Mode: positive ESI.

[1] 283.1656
# Major (above 20% of base peak)
58.066 [C3H8N+] 70.066 [C4H8N+] 74.061 [C3H8NO+] 96.082 [C6H10N+] 112.113 [C7H14N+] 148.113 [C10H14N+] 150.078 221.165 [C13H21N2O+] 265.155 [C14H21N2O3+] 283.166 [C14H23N2O4+ (precursor)]
# Minor (below 20%)
84.082 [C5H10N+] 132.081 [C9H10N+] 151.082 266.160
Tentative composition C14H23N2O4+. Observed at 118 s.

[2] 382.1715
# Major (above 20% of base peak)
70.066 [C4H8N+] 81.034 [C5H5O+] 85.029 [C4H5O2+] 90.056 [C3H8NO2+] 107.050 [C7H7O+] 109.029 [C6H5O2+] 124.087 170.093 202.108 [C9H16NO4+] 220.119 [C9H18NO5+] 297.145 328.140 364.161 365.132
C15H28NO10+; most likely C15H27NO10 as [M+H]+. No structure assigned. Observed at 121 s.

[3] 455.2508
# Major (above 20% of base peak)
70.066 [C4H8N+] 86.061 [C4H8NO+] 86.097 [C5H12N+] 132.066 [C5H10NO3+] 211.145 [C11H19N2O2+] 245.114 [C10H17N2O5+] 455.252 [C21H35N4O7+ (precursor)]
# Minor (below 20%)
84.081 [C5H10N+] 98.061 [C5H8NO+] 120.081 [C8H10N+] 183.150 [C10H19N2O+] 246.117 342.167 343.169
C21H35N4O7+; most likely C21H34N4O7 as [M+H]+. No structure assigned. Observed at 140 s.

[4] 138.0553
# Major (above 20% of base peak)
69.034 [C4H5O+] 96.045 [C5H6NO+] 138.055 [C7H8NO2+ (precursor)]
# Minor (below 20%)
79.055 [C6H7+] 82.066 [C5H8N+] 93.071 97.029 [C5H5O2+] 97.048 97.066 110.061 [C6H8NO+] 111.045 [C6H7O2+] 121.040 121.066 121.076
Composition C7H8NO2+; not identified further. Observed at 118 s.

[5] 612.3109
# Major (above 20% of base peak)
110.072 [C5H8N3+] 195.088 248.115 612.312 [C25H42N9O9+ (precursor)]
# Minor (below 20%)
86.097 [C5H12N+] 122.072 [C6H8N3+] 130.050 [C5H8NO3+] 147.077 [C5H11N2O3+] 150.067 167.093 [C7H11N4O+] 197.130 220.119 [C9H18NO5+] 266.126 [C11H16N5O3+] 335.148 [C14H19N6O4+]
C25H42N9O9+; most likely C25H41N9O9 as [M+H]+. No structure assigned. Observed at 136 s.

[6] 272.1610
# Major (above 20% of base peak)
70.066 [C4H8N+] 72.045 [C3H6NO+] 84.045 [C4H6NO+] 84.082 [C5H10N+] 98.061 [C5H8NO+] 111.045 [C6H7O2+] 116.071 [C5H10NO2+] 135.092 [C8H11N2+] 143.118 [C7H15N2O+] 189.102 [C11H13N2O+] 219.114 [C12H15N2O2+] 227.103 [C10H15N2O4+] 254.103 255.133
Composition C12H22N3O4+; not identified further. Observed at 148 s.

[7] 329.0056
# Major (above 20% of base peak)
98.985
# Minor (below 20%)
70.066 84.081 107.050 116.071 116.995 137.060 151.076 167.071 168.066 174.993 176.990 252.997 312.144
Unassigned. Observed at 107 s.

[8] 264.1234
# Major (above 20% of base peak)
120.081 [C8H10N+] 121.065 [C8H9O+] 132.081 [C9H10N+] 264.124 [C14H18NO4+ (precursor)]
# Minor (below 20%)
85.029 [C4H5O2+] 91.055 [C7H7+] 105.071 [C8H9+] 107.050 [C7H7O+] 127.039 [C6H7O3+] 130.065 [C9H8N+] 134.097 [C9H12N+] 144.081 [C10H10N+] 162.092 [C10H12NO+] 247.109
Composition C14H18NO4+; not identified further. Observed at 127 s.

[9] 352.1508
# Major (above 20% of base peak)
70.066 [C4H8N+] 85.029 [C4H5O2+] 107.050 [C7H7O+] 112.113 [C7H14N+] 130.123 [C7H16NO+] 190.144 292.130 [C14H18N3O4+] 352.150 [C16H22N3O6+ (precursor)]
# Minor (below 20%)
72.082 [C4H10N+] 84.082 [C5H10N+] 168.064 172.133 [C9H18NO2+] 274.120 [C14H16N3O3+] 334.143
Formula only (level 4): C16H21N3O6, [M+H]+. Observed at 142 s.

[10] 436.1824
# Major (above 20% of base peak)
107.050 [C7H7O+]
# Minor (below 20%)
84.081 85.029 [C4H5O2+] 97.029 [C5H5O2+] 108.053 149.024 [C8H5O3+] 149.060 [C9H9O2+] 154.088 [C8H12NO2+] 161.060 [C10H9O2+] 203.070 [C12H11O3+] 221.081 [C12H13O4+] 239.091 275.111 383.133
C18H30NO11+; most likely C18H26O11 as [M+NH4]+. No structure assigned. Observed at 134 s.

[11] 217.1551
# Major (above 20% of base peak)
72.082 [C4H10N+]
# Minor (below 20%)
55.055 72.045 [C3H6NO+] 73.085 84.045 [C4H6NO+] 111.045 118.087 129.067 [C5H9N2O2+] 130.050 [C5H8NO3+] 147.077 199.108 200.093 200.129 [C10H18NO3+] 217.155 [C10H21N2O3+ (precursor)]
Composition C10H21N2O3+; not identified further. Observed at 118 s.

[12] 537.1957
# Major (above 20% of base peak)
84.045 [C4H6NO+] 126.056 [C6H8NO2+] 138.056 [C7H8NO2+] 168.066 [C8H10NO3+] 246.098 [C10H16NO6+] 256.083 [C11H14NO6+] 274.093 [C11H16NO7+] 292.103 [C11H18NO8+] 454.182 [C17H30N2O12+•]
# Minor (below 20%)
96.045 [C5H6NO+] 97.029 [C5H5O2+] 98.061 [C5H8NO+] 214.072 [C9H12NO5+] 519.183
Composition C21H33N2O14+; not identified further. Observed at 151 s.

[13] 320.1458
# Major (above 20% of base peak)
70.066 [C4H8N+] 72.045 [C3H6NO+] 107.050 [C7H7O+] 112.076 [C6H10NO+] 114.056 [C5H8NO2+] 116.071 [C5H10NO2+] 123.045 [C7H7O2+] 125.042 137.060 [C8H9O2+] 141.103 [C7H13N2O+] 184.098 [C9H14NO3+] 302.102
# Minor (below 20%)
113.071 [C5H9N2O+] 303.134
Formula only (level 4): C12H21N3O7, [M+H]+. Observed at 149 s.

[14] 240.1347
# Major (above 20% of base peak)
93.037 139.087 [C7H11N2O+] 151.087 [C8H11N2O+] 194.130 [C10H16N3O+] 240.135 [C11H18N3O3+ (precursor)]
# Minor (below 20%)
56.050 [C3H6N+] 70.066 [C4H8N+] 110.061 [C6H8NO+] 137.060 [C8H9O2+] 140.091 152.091 177.103 [C10H13N2O+] 195.114 [C10H15N2O2+] 223.109 [C11H15N2O3+]
Tentative composition C11H18N3O3+. Observed at 119 s.

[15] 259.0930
# Major (above 20% of base peak)
74.024 [C2H4NO2+] 84.045 [C4H6NO+] 107.050 [C7H7O+] 124.040 [C6H6NO2+] 130.050 [C5H8NO3+] 130.087 [C6H12NO2+] 137.060 [C8H9O2+] 178.050 [C9H8NO3+] 206.045 [C10H8NO4+] 224.056 [C10H10NO5+] 242.066 [C10H12NO6+]
# Minor (below 20%)
154.087 [C8H12NO2+] 164.035 [C8H6NO3+] 196.097
Composition C10H15N2O6+; not identified further. Observed at 119 s.

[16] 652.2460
# Major (above 20% of base peak)
85.029 [C4H5O2+] 120.081 [C8H10N+] 132.081 [C9H10N+] 166.087 [C9H12NO2+] 264.123 292.119 [C15H18NO5+] 310.129 [C15H20NO6+] 634.237 [C27H40NO16+]
# Minor (below 20%)
69.034 [C4H5O+] 97.029 [C5H5O2+] 127.039 [C6H7O3+] 178.087 [C10H12NO2+] 311.131 635.237
C27H42NO17+; most likely C27H41NO17 as [M+H]+. No structure assigned. Observed at 116 s.

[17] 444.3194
# Major (above 20% of base peak)
72.082 [C4H10N+] 84.082 [C5H10N+] 85.029 [C4H5O2+] 97.029 [C5H5O2+] 103.076 [C5H11O2+] 127.040 [C6H7O3+] 130.051 [C5H8NO3+] 137.060 [C8H9O2+] 145.050 [C6H9O4+] 147.113 [C6H15N2O2+] 171.150 [C9H19N2O+] 338.183 409.162 444.320 [C21H42N5O5+ (precursor)]
C21H42N5O5+; most likely C21H41N5O5 as [M+H]+. No structure assigned. Observed at 134 s.
Candidates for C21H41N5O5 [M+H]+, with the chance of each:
CC(C)C(N)C(=O)NC(C(=O)NC(C(=O)NC(CCCCN)C(=O)O)C(C)C)C(C)C (in silico) 0.10
something else 0.90

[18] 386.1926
# Major (above 20% of base peak)
70.066 [C4H8N+] 84.082 [C5H10N+] 100.076 [C5H10NO+] 134.097 [C9H12N+] 136.112 [C9H14N+] 154.087 [C8H12NO2+] 160.097 [C7H14NO3+] 171.113 [C8H15N2O2+] 303.135 [C16H19N2O4+] 333.146 [C17H21N2O5+] 369.168 [C17H25N2O7+]
# Minor (below 20%)
80.050 [C5H6N+] 116.071 [C5H10NO2+] 351.156 [C17H23N2O6+]
Tentative composition C17H28N3O7+. Observed at 147 s.

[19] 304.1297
# Major (above 20% of base peak)
107.050 [C7H7O+] 110.072 [C5H8N3+] 158.060 [C10H8NO+] 198.088 [C8H12N3O3+] 304.130 [C15H18N3O4+ (precursor)]
# Minor (below 20%)
108.053 130.066 [C9H8N+] 146.060 [C9H8NO+] 152.082 [C7H10N3O+] 156.077 [C6H10N3O2+] 173.071 [C10H9N2O+] 180.077 [C8H10N3O2+] 199.091 259.072 [C13H11N2O4+]
C15H18N3O4+; most likely C15H17N3O4 as [M+H]+. No structure assigned. Class: Carboxylic acids and derivatives. Observed at 127 s.

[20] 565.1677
# Major (above 20% of base peak)
81.034 [C5H5O+] 136.062 [C5H6N5+] 332.076
# Minor (below 20%)
86.097 88.113 137.067 187.061 216.089 333.079 430.114 431.117 565.167 [C20H26N10O8P+ (precursor)]
C20H26N10O8P+; most likely C20H25N10O8P as [M+H]+. No structure assigned. Observed at 126 s.
Candidates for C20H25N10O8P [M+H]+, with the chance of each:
dApdA, Nc1ncnc2c1ncn2C1CC(O)C(COP(=O)(O)OC2CC(n3cnc4c(N)ncnc43)OC2CO)O1 0.26
Nc1ncnc2c1ncn2C1CC(O)C(COP(=O)(O)OCC2OC(n3cnc4c(N)ncnc43)CC2O)O1 0.19
something else 0.55

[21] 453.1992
# Major (above 20% of base peak)
70.066 [C4H8N+] 84.045 [C4H6NO+] 116.071 [C5H10NO2+] 227.103 [C10H15N2O4+]
# Minor (below 20%)
117.074 181.098 [C9H13N2O2+] 209.093 [C10H13N2O3+] 228.107 274.107
Composition C20H29N4O8+; not identified further. Observed at 148 s.

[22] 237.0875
# Major (above 20% of base peak)
192.066 [C10H10NO3+]
# Minor (below 20%)
107.050 118.066 146.061 [C9H8NO+] 147.068 148.076 [C9H10NO+] 164.071 193.070 220.097 237.086 [C11H13N2O4+ (precursor)]
C11H13N2O4+; most likely C11H12N2O4 as [M+H]+. No structure assigned. Observed at 106 s.

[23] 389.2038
# Major (above 20% of base peak)
100.076 [C5H10NO+] 117.103 [C5H13N2O+] 371.194 [C16H27N4O6+]
# Minor (below 20%)
101.080 168.066 [C8H10NO3+] 177.066 [C9H9N2O2+] 178.051 [C9H8NO3+] 227.103 [C10H15N2O4+] 237.088 311.173 [C14H23N4O4+] 312.155 343.198 372.197 389.204 [C16H29N4O7+ (precursor)]
C16H29N4O7+; most likely C16H28N4O7 as [M+H]+. No structure assigned. Observed at 118 s.
Candidates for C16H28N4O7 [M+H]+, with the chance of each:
CC(=O)NCCCNC(=O)CC(O)(CC(=O)NCCCNC(C)=O)C(=O)O (in silico) 0.21
something else 0.79

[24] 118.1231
# Major (above 20% of base peak)
55.055 [C4H7+] 58.066 [C3H8N+] 59.074 72.082 [C4H10N+] 83.086 [C6H11+] 118.123 [C6H16NO+ (precursor)]
# Minor (below 20%)
53.040 [C4H5+] 56.058 73.085 84.090 91.055 100.113
C6H16NO+; most likely C6H15NO as [M+H]+. No structure assigned. Observed at 110 s.
Candidates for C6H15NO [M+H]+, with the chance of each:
6-Amino-1-hexanol, NCCCCCCO 0.10
something else 0.90

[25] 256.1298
# Major (above 20% of base peak)
70.066 [C4H8N+] 82.066 [C5H8N+] 118.066 [C8H8N+] 120.081 [C8H10N+] 136.076 [C8H10NO+] 164.071 [C9H10NO2+] 192.066 [C10H10NO3+] 193.070 196.098 [C10H14NO3+] 238.121
# Minor (below 20%)
134.060 [C8H8NO+] 146.060 [C9H8NO+] 148.076 [C9H10NO+] 239.102
Tentative composition C11H18N3O4+. Observed at 133 s.

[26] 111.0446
# Major (above 20% of base peak)
55.055 [C4H7+] 65.039 [C5H5+] 83.050 [C5H7O+] 111.045 [C6H7O2+ (precursor)]
# Minor (below 20%)
53.003 55.019 56.058 68.050 69.034 [C4H5O+] 70.066 82.042 84.053 84.082 93.034
C6H7O2+; most likely C6H6O2 as [M+H]+. No structure assigned. Observed at 118 s.
Candidates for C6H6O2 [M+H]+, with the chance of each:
2-Furanacetaldehyde, O=CCc1ccco1 0.12
Hydroquinone, Oc1ccc(O)cc1 0.05
Resorcinol, Oc1cccc(O)c1 0.04
2-(furan-3-yl)acetaldehyde, O=CCc1ccoc1 0.03
something else 0.76

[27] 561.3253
# Major (above 20% of base peak)
72.082 [C4H10N+] 84.081 [C5H10N+] 159.114 [C7H15N2O2+] 187.108 [C8H15N2O3+] 561.329 [C24H45N6O9+ (precursor)]
# Minor (below 20%)
70.066 [C4H8N+] 84.045 [C4H6NO+] 87.056 [C3H7N2O+] 102.055 [C4H8NO2+] 129.103 [C6H13N2O+] 130.087 [C6H12NO2+] 147.113 154.086 [C8H12NO2+] 493.015
C24H45N6O9+; most likely C24H44N6O9 as [M+H]+. No structure assigned. Observed at 142 s.
Candidates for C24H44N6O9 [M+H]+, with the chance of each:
CC(C)C(NC(=O)C(N)CO)C(=O)NC(CCC(=O)O)C(=O)NC(C(=O)NC(CCCCN)C(=O)O)C(C)C (in silico) 0.11
something else 0.89

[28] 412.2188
# Major (above 20% of base peak)
85.029 [C4H5O2+] 100.113 [C6H14N+] 107.050 [C7H7O+] 137.060 [C8H9O2+] 214.144 232.155 [C11H22NO4+] 394.208 [C17H32NO9+] 412.217 [C17H34NO10+ (precursor)]
# Minor (below 20%)
70.066 [C4H8N+] 97.029 [C5H5O2+] 162.022 211.071 233.158 395.211
Tentative composition C17H34NO10+. Observed at 111 s.

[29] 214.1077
# Major (above 20% of base peak)
80.050 [C5H6N+] 98.061 [C5H8NO+] 116.071 [C5H10NO2+] 123.081 [C8H11O+] 126.055 [C6H8NO2+] 137.071 140.071 [C7H10NO2+] 151.076 [C9H11O2+] 155.071 [C8H11O3+] 168.066 [C8H10NO3+] 169.086 [C9H13O3+] 172.061 [C7H10NO4+] 196.098 [C10H14NO3+] 214.109 [C10H16NO4+ (precursor)]
C10H16NO4+; most likely C10H15NO4 as [M+H]+. No structure assigned. Observed at 147 s.

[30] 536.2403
# Major (above 20% of base peak)
74.024 [C2H4NO2+] 86.097 [C5H12N+] 102.056 [C4H8NO2+] 166.054 [C5H12NO3S+] 213.088 [C9H13N2O4+] 536.242 [C21H38N5O9S+ (precursor)]
# Minor (below 20%)
56.050 [C3H6N+] 75.027 84.045 [C4H6NO+] 157.134 [C8H17N2O+] 185.129 [C9H17N2O2+] 277.086 352.119 [C12H22N3O7S+] 371.194 [C16H27N4O6+]
C21H38N5O9S+; most likely C21H37N5O9S as [M+H]+. No structure assigned. Class: Polypeptides. Observed at 132 s.

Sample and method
Organism or sample type: Cyrtopodium glutiniferum
Acquired on: Q Exactive Plus
Preparation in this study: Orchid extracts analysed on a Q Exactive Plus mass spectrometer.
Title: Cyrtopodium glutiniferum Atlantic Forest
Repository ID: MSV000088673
